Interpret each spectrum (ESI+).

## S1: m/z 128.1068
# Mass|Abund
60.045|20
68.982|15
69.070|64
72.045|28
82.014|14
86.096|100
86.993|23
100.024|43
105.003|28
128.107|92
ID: Ion formula C7H14NO+; adduct and structure open. Confidence 0.97. RT 0.3 min.
Assigned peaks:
60.045: C2H6NO+
69.070: C5H9+
72.045: C3H6NO+
86.096: C5H12N+
128.107: C7H14NO+ precursor

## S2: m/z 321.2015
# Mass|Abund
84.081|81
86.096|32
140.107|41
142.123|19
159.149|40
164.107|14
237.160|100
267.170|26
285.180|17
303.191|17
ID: C14H29N2O6+; most likely C14H28N2O6 as [M+H]+. No structure assigned. Confidence 0.96. RT 0.3 min.
Assigned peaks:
84.081: C5H10N+
86.096: C5H12N+
140.107: C8H14NO+
142.123: C8H16NO+
159.149: C8H19N2O+
164.107: C10H14NO+
237.160: C13H21N2O2+
267.170: C14H23N2O3+
285.180: C14H25N2O4+
303.191: C14H27N2O5+
Ranked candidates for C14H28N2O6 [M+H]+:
0.20 CCC(=O)NCCCCCNCC(=O)C(O)C(O)C(O)CO (in silico)
0.80 other

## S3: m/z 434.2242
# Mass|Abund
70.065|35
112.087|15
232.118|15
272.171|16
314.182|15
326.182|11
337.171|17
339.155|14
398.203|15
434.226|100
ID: C17H32N5O8+; most likely C17H31N5O8 as [M+H]+. No structure assigned. Confidence 0.97. RT 0.3 min.
Assigned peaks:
70.065: C4H8N+
112.087: C5H10N3+
232.118: C10H18NO5+
272.171: C11H22N5O3+
337.171: C12H25N4O7+
339.155: C16H23N2O6+
398.203: C17H28N5O6+
434.226: C17H32N5O8+ precursor

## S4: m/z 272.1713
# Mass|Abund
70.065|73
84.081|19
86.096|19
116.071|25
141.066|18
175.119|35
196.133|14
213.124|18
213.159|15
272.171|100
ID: [M+H]+ of C11H21N5O3. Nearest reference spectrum Prolylarginine, N=C(N)NCCCC(NC(=O)C1CCCN1)C(=O)O; the fit is partial, so an isomer is as likely. (Organic acids and derivatives > Carboxylic acids and derivatives) Possibly an in-source product of S3. RT 0.4 min.
Assigned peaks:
70.065: C4H8N+
84.081: C5H10N+
116.071: C5H10NO2+
141.066: C6H9N2O2+
175.119: C6H15N4O2+
213.124: C10H17N2O3+
272.171: C11H22N5O3+ precursor

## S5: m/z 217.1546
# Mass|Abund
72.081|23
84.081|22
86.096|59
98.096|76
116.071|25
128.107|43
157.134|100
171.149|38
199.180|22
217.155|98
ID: C10H21N2O3+; most likely C10H20N2O3 as [M+H]+. No structure assigned. Likely class: Carboxylic acids and derivatives. Confidence 0.88. RT 0.4 min.
Assigned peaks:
72.081: C4H10N+
84.081: C5H10N+
86.096: C5H12N+
98.096: C6H12N+
116.071: C5H10NO2+
128.107: C7H14NO+
157.134: C8H17N2O+
171.149: C9H19N2O+
217.155: C10H21N2O3+ precursor

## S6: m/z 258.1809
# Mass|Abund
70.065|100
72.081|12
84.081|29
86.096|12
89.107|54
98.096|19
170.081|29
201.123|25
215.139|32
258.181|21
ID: Tentative composition C12H24N3O3+. Confidence 0.51. RT 0.4 min.
Assigned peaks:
70.065: C4H8N+
72.081: C4H10N+
84.081: C5H10N+
86.096: C5H12N+
89.107: C4H13N2+
98.096: C6H12N+
170.081: C8H12NO3+
201.123: C9H17N2O3+
215.139: C10H19N2O3+
258.181: C12H24N3O3+ precursor

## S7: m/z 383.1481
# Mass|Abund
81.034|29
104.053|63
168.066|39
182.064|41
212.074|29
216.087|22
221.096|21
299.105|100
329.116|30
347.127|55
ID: C14H27N2O8S+; most likely C14H26N2O8S as [M+H]+. No structure assigned. Likely class: Carboxylic acids and derivatives. Confidence 0.96. RT 0.4 min.
Assigned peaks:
81.034: C5H5O+
104.053: C4H10NS+
168.066: C8H10NO3+
182.064: C9H12NOS+
216.087: C9H14NO5+
221.096: C8H17N2O3S+
299.105: C13H19N2O4S+
329.116: C14H21N2O5S+
347.127: C14H23N2O6S+
Ranked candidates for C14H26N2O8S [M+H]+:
0.09 CSCCC(NCC(=O)C(O)C(O)C(O)CO)C(=O)NC(C)C(=O)O (in silico)
0.03 CSCCC(NC(=O)C(C)NCC(=O)C(O)C(O)C(O)CO)C(=O)O (in silico)
0.88 other

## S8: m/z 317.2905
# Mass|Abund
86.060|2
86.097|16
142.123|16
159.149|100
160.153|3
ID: Ion formula C16H37N4O2+; adduct and structure open. Confidence 0.99. RT 0.4 min.
Assigned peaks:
86.097: C5H12N+
142.123: C8H16NO+
159.149: C8H19N2O+

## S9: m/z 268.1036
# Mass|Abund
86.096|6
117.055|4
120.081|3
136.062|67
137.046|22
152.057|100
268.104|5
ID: C10H14N5O4+; most likely C10H13N5O4 as [M+H]+. No structure assigned. Likely class: Purine nucleosides. Confidence 0.98. RT 0.4 min.
Assigned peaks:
136.062: C5H6N5+
137.046: C5H5N4O+
152.057: C5H6N5O+
268.104: C10H14N5O4+ precursor
Ranked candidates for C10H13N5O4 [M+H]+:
0.14 2'-Deoxyguanosine, N=c1nc(O)c2ncn(C3CC(O)C(CO)O3)c2[nH]1
0.86 other

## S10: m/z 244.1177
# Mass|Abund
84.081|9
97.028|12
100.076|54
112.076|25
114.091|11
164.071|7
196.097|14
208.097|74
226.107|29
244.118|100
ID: Ion formula C11H18NO5+; adduct and structure open. Likely class: Organooxygen compounds. Confidence 0.99. RT 0.4 min.
Assigned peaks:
84.081: C5H10N+
97.028: C5H5O2+
100.076: C5H10NO+
112.076: C6H10NO+
114.091: C6H12NO+
164.071: C9H10NO2+
196.097: C10H14NO3+
208.097: C11H14NO3+
226.107: C11H16NO4+
244.118: C11H18NO5+ precursor

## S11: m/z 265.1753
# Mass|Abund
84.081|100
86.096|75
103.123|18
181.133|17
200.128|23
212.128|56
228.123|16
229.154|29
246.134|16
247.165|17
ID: C11H25N2O5+; most likely C11H24N2O5 as [M+H]+. No structure assigned. Confidence 0.96. RT 0.4 min.
Assigned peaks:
84.081: C5H10N+
86.096: C5H12N+
103.123: C5H15N2+
181.133: C10H17N2O+
200.128: C10H18NO3+
212.128: C11H18NO3+
229.154: C11H21N2O3+
247.165: C11H23N2O4+
Ranked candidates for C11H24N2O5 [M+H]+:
0.13 NCCCCCNCC(=O)C(O)C(O)C(O)CO (in silico)
0.03 NCCCCCNC(C=O)C(O)C(O)C(O)CO (in silico)
0.84 other

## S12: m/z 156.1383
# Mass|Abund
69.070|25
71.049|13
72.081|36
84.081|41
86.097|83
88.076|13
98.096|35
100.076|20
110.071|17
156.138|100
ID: Tentative composition C9H18NO+. Confidence 0.81. RT 0.4 min.
Assigned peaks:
69.070: C5H9+
71.049: C4H7O+
72.081: C4H10N+
84.081: C5H10N+
86.097: C5H12N+
88.076: C4H10NO+
98.096: C6H12N+
100.076: C5H10NO+
156.138: C9H18NO+ precursor

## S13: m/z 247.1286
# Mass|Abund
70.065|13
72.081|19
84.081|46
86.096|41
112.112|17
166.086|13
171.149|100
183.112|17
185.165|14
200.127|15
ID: C10H19N2O5+; most likely C10H18N2O5 as [M+H]+. No structure assigned. Confidence 0.98. RT 0.4 min.
Assigned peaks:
70.065: C4H8N+
72.081: C4H10N+
84.081: C5H10N+
86.096: C5H12N+
112.112: C7H14N+
166.086: C9H12NO2+
183.112: C9H15N2O2+

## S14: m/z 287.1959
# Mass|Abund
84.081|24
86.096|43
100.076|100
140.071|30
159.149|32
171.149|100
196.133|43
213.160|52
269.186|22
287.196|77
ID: Tentative composition C14H27N2O4+. Confidence 0.63. RT 0.4 min.
Assigned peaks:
84.081: C5H10N+
86.096: C5H12N+
100.076: C5H10NO+
140.071: C7H10NO2+
159.149: C8H19N2O+
171.149: C9H19N2O+
196.133: C11H18NO2+
213.160: C11H21N2O2+
269.186: C14H25N2O3+
287.196: C14H27N2O4+ precursor

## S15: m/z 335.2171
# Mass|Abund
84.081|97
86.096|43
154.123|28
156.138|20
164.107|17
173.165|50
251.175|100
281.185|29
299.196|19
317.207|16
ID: C15H31N2O6+; most likely C15H30N2O6 as [M+H]+. No structure assigned. Confidence 0.95. RT 0.5 min.
Assigned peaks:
84.081: C5H10N+
86.096: C5H12N+
154.123: C9H16NO+
156.138: C9H18NO+
164.107: C10H14NO+
173.165: C9H21N2O+
251.175: C14H23N2O2+
281.185: C15H25N2O3+
299.196: C15H27N2O4+
317.207: C15H29N2O5+
Ranked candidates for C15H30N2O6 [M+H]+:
0.11 CCCC(=O)NCCCCCNCC(=O)C(O)C(O)C(O)CO (in silico)
0.89 other

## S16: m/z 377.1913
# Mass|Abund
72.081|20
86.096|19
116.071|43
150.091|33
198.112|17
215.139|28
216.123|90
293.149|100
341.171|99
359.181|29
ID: C16H29N2O8+; most likely C16H28N2O8 as [M+H]+. No structure assigned. Confidence 0.90. RT 0.5 min.
Assigned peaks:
72.081: C4H10N+
86.096: C5H12N+
116.071: C5H10NO2+
150.091: C9H12NO+
198.112: C10H16NO3+
215.139: C10H19N2O3+
216.123: C10H18NO4+
293.149: C15H21N2O4+
341.171: C16H25N2O6+
359.181: C16H27N2O7+
Ranked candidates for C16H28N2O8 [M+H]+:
0.09 CC(C)C(NCC(=O)C(O)C(O)C(O)CO)C(=O)N1CCCC1C(=O)O (in silico)
0.05 CC(C)C(NCC1(O)OC(CO)C(O)C1O)C(=O)N1CCCC1C(=O)O (in silico)
0.86 other

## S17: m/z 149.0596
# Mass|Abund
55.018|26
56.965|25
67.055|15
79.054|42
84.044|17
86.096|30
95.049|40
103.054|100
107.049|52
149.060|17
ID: The ion is best explained as C9H9O2+. RT 0.5 min.
Assigned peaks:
55.018: C3H3O+
67.055: C5H7+
79.054: C6H7+
95.049: C6H7O+
103.054: C8H7+
107.049: C7H7O+
149.060: C9H9O2+ precursor

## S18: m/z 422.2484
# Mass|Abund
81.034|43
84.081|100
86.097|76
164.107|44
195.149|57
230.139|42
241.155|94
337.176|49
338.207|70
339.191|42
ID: C18H36N3O8+; most likely C18H35N3O8 as [M+H]+. No structure assigned. Likely class: Carboxylic acids and derivatives. Confidence 0.90. RT 0.6 min.
Assigned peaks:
81.034: C5H5O+
84.081: C5H10N+
86.097: C5H12N+
164.107: C10H14NO+
195.149: C11H19N2O+
230.139: C11H20NO4+
241.155: C12H21N2O3+
337.176: C17H25N2O5+
338.207: C17H28N3O4+
339.191: C17H27N2O5+

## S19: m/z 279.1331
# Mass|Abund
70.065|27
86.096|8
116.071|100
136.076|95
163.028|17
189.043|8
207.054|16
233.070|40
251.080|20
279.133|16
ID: Ion formula C14H19N2O4+; adduct and structure open. May be an in-source fragment. Confidence 1.00. RT 0.6 min.
Assigned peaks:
70.065: C4H8N+
86.096: C5H12N+
116.071: C5H10NO2+
136.076: C8H10NO+
279.133: C14H19N2O4+ precursor

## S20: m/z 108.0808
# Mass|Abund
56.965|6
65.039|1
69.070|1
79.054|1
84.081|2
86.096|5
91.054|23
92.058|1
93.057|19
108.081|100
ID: C7H10N+; most likely C7H9N as [M+H]+. No structure assigned. Likely class: Benzene and substituted derivatives. Confidence 0.98. RT 0.6 min.
Assigned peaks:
65.039: C5H5+
91.054: C7H7+
93.057: C6H7N+•
108.081: C7H10N+ precursor
Ranked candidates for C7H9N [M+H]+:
0.19 4-Methylaniline, Cc1ccc(N)cc1
0.15 o-Toluidine, Cc1ccccc1N
0.66 other

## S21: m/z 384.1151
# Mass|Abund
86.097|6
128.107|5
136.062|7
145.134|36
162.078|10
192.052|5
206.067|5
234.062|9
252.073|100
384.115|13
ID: Level 3: C14H17N5O8 | [M+H]+ | S-N6-succinyladenosine or isomer | c12ncn(C3OC(CO)C(O)C3O)c1ncnc2NC(CC(=O)O)C(=O)O. RT 0.6 min.
Assigned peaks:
136.062: C5H6N5+
162.078: C7H8N5+
192.052: C7H6N5O2+
206.067: C8H8N5O2+
234.062: C9H8N5O3+
252.073: C9H10N5O4+
384.115: C14H18N5O8+ precursor

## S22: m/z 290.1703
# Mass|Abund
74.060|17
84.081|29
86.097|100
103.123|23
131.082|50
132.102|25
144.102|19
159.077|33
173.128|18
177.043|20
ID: C12H24N3O5+; most likely C12H23N3O5 as [M+H]+. No structure assigned. Confidence 1.00. RT 0.6 min.
Assigned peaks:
74.060: C3H8NO+
84.081: C5H10N+
86.097: C5H12N+
103.123: C5H15N2+
131.082: C5H11N2O2+
132.102: C6H14NO2+
144.102: C7H14NO2+
159.077: C6H11N2O3+
173.128: C8H17N2O2+
Ranked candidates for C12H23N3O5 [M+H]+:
0.08 Ser-Ala-Ile, CCC(C)C(NC(=O)C(C)NC(=O)C(N)CO)C(=O)O
0.05 Thr-Gly-Ile, CCC(C)C(NC(=O)CNC(=O)C(N)C(C)O)C(=O)O
0.04 Ala-Ser-Ile, CCC(C)C(NC(=O)C(CO)NC(=O)C(C)N)C(=O)O
0.83 other

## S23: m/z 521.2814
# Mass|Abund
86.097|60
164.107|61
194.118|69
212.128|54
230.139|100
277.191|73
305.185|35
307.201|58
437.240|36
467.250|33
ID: C22H41N4O10+; most likely C22H40N4O10 as [M+H]+. No structure assigned. Likely class: Carboxylic acids and derivatives. Confidence 0.91. RT 0.6 min.
Assigned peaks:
86.097: C5H12N+
164.107: C10H14NO+
194.118: C11H16NO2+
212.128: C11H18NO3+
230.139: C11H20NO4+
277.191: C16H25N2O2+
307.201: C17H27N2O3+
467.250: C22H35N4O7+

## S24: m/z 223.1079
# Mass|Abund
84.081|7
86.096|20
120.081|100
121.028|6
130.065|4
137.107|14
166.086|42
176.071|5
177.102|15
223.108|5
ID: [M+H]+ of C11H14N2O3. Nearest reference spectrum Glycyl-L-phenylalanine, NCC(=O)NC(Cc1ccccc1)C(=O)O; the fit is partial, so an isomer is as likely. Compound class: Organic acids and derivatives > Carboxylic acids and derivatives. RT 0.7 min.
Assigned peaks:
120.081: C8H10N+
166.086: C9H12NO2+
177.102: C10H13N2O+
223.108: C11H15N2O3+ precursor

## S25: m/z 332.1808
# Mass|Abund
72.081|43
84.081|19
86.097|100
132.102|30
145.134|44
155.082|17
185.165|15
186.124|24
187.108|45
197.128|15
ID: C14H26N3O6+; most likely C14H25N3O6 as [M+H]+. No structure assigned. Confidence 0.95. RT 0.7 min.
Assigned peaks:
72.081: C4H10N+
84.081: C5H10N+
86.097: C5H12N+
132.102: C6H14NO2+
145.134: C7H17N2O+
155.082: C7H11N2O2+
185.165: C10H21N2O+
186.124: C8H16N3O2+
187.108: C8H15N2O3+
197.128: C10H17N2O2+

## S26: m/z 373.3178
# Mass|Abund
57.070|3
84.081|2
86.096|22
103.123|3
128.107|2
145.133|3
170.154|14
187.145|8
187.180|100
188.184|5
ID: Not annotated. RT 0.7 min.

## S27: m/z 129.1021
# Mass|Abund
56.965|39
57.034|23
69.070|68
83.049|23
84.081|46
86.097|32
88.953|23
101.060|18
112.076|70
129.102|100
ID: Ion formula C6H13N2O+; adduct and structure open. Another ion of the same compound would help confirm this. Confidence 0.97. RT 0.7 min.
Assigned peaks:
57.034: C3H5O+
69.070: C5H9+
83.049: C5H7O+
84.081: C5H10N+
86.097: C5H12N+
112.076: C6H10NO+
129.102: C6H13N2O+ precursor

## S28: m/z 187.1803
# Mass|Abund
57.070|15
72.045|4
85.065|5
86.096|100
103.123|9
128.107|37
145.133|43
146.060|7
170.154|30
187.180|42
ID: Ion formula C10H23N2O+; adduct and structure open. Confidence 1.00. Possibly an in-source product of S26. RT 0.7 min.
Assigned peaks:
57.070: C4H9+
85.065: C5H9O+
86.096: C5H12N+
103.123: C5H15N2+
128.107: C7H14NO+
145.133: C7H17N2O+
170.154: C10H20NO+
187.180: C10H23N2O+ precursor

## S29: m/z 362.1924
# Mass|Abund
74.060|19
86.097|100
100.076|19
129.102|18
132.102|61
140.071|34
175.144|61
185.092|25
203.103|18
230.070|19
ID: C15H28N3O7+; most likely C15H27N3O7 as [M+H]+. No structure assigned. Confidence 0.94. RT 0.7 min.
Assigned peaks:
74.060: C3H8NO+
86.097: C5H12N+
100.076: C5H10NO+
129.102: C6H13N2O+
132.102: C6H14NO2+
140.071: C7H10NO2+
175.144: C8H19N2O2+
185.092: C8H13N2O3+
203.103: C8H15N2O4+

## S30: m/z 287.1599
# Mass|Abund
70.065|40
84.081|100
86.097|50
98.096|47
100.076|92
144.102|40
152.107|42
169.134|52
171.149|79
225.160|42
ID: C13H23N2O5+; most likely C13H22N2O5 as [M+H]+. No structure assigned. Confidence 0.84. RT 0.7 min.
Assigned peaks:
70.065: C4H8N+
84.081: C5H10N+
86.097: C5H12N+
98.096: C6H12N+
100.076: C5H10NO+
144.102: C7H14NO2+
152.107: C9H14NO+
169.134: C9H17N2O+
171.149: C9H19N2O+
225.160: C12H21N2O2+

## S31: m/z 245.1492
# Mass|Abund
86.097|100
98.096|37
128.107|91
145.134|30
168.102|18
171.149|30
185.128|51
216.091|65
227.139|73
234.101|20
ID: C11H21N2O4+; most likely C11H20N2O4 as [M+H]+. No structure assigned. Confidence 0.92. RT 0.8 min.
Assigned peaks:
86.097: C5H12N+
98.096: C6H12N+
128.107: C7H14NO+
145.134: C7H17N2O+
168.102: C9H14NO2+
171.149: C9H19N2O+
185.128: C9H17N2O2+
227.139: C11H19N2O3+
Ranked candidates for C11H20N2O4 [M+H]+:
0.20 CC(=O)NCCCCCNC(=O)CCC(=O)O (in silico)
0.80 other

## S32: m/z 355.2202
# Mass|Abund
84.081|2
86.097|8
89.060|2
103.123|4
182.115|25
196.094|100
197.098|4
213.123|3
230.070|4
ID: No confident match or formula. RT 0.9 min.

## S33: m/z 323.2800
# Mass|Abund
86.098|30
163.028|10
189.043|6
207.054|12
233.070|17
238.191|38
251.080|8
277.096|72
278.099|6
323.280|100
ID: Unassigned. RT 0.9 min.

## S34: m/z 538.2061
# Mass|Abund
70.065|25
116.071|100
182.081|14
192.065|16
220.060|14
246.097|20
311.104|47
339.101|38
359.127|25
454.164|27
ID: C21H36N3O11S+; most likely C21H35N3O11S as [M+H]+. No structure assigned. Confidence 0.92. RT 1.0 min.
Assigned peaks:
70.065: C4H8N+
116.071: C5H10NO2+
182.081: C9H12NO3+
192.065: C10H10NO3+
220.060: C11H10NO4+
246.097: C10H16NO6+
359.127: C15H23N2O6S+
454.164: C20H28N3O7S+
Ranked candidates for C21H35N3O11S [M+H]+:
0.21 CSCCC(NC(=O)C(CCC(=O)O)NCC(=O)C(O)C(O)C(O)CO)C(=O)N1CCCC1C(=O)O (in silico)
0.79 other

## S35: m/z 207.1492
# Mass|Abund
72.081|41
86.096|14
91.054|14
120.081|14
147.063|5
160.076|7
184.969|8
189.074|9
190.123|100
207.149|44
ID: Ion formula C12H19N2O+; adduct and structure open. Likely class: Benzene and substituted derivatives. Confidence 1.00. RT 1.1 min.
Assigned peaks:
72.081: C4H10N+
86.096: C5H12N+
91.054: C7H7+
120.081: C8H10N+
190.123: C12H16NO+
207.149: C12H19N2O+ precursor

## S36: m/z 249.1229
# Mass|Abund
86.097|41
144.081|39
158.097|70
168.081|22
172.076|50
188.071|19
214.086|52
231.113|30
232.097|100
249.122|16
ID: Ion formula C13H17N2O3+; adduct and structure open. Confidence 0.94. RT 1.1 min.
Assigned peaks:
86.097: C5H12N+
144.081: C10H10N+
158.097: C11H12N+
168.081: C12H10N+
172.076: C11H10NO+
188.071: C11H10NO2+
214.086: C13H12NO2+
231.113: C13H15N2O2+
232.097: C13H14NO3+
249.122: C13H17N2O3+ precursor
Ranked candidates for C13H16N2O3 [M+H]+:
0.20 2-amino-3-[2-(2-hydroxyethyl)-1H-indol-3-yl]propanoic acid, NC(Cc1c(CCO)[nH]c2ccccc12)C(=O)O
0.80 other

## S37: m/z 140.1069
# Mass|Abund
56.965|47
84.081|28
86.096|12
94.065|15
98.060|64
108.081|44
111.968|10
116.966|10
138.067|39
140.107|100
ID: C8H14NO+; most likely C8H13NO as [M+H]+. No structure assigned. Confidence 0.91. RT 1.2 min.
Assigned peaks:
84.081: C5H10N+
86.096: C5H12N+
94.065: C6H8N+
98.060: C5H8NO+
108.081: C7H10N+
140.107: C8H14NO+ precursor

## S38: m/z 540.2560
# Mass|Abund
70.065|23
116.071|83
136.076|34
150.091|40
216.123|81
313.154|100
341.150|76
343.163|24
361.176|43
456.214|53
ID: C25H38N3O10+; most likely C25H37N3O10 as [M+H]+. No structure assigned. Likely class: Carboxylic acids and derivatives. Confidence 0.90. RT 1.2 min.
Assigned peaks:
70.065: C4H8N+
116.071: C5H10NO2+
136.076: C8H10NO+
150.091: C9H12NO+
216.123: C10H18NO4+
313.154: C18H21N2O3+
343.163: C16H25NO7+•
361.176: C19H25N2O5+
456.214: C24H30N3O6+
Ranked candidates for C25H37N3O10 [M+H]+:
0.11 CC(C)C(NCC(=O)C(O)C(O)C(O)CO)C(=O)NC(Cc1ccc(O)cc1)C(=O)N1CCCC1C(=O)O (in silico)
0.06 CC(C)C(NC(=O)C(Cc1ccc(O)cc1)NCC(=O)C(O)C(O)C(O)CO)C(=O)N1CCCC1C(=O)O (in silico)
0.83 other

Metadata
Species: Homo sapiens
Instrument: Q Exactive
Study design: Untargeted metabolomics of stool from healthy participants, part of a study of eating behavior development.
Material: stool
Extract: ethanol-water (9:1)
Clinical group: healthy
Method: C18 RP-UHPLC, Q Exactive, positive mode
Dataset: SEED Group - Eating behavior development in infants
Tags: Metabolomics
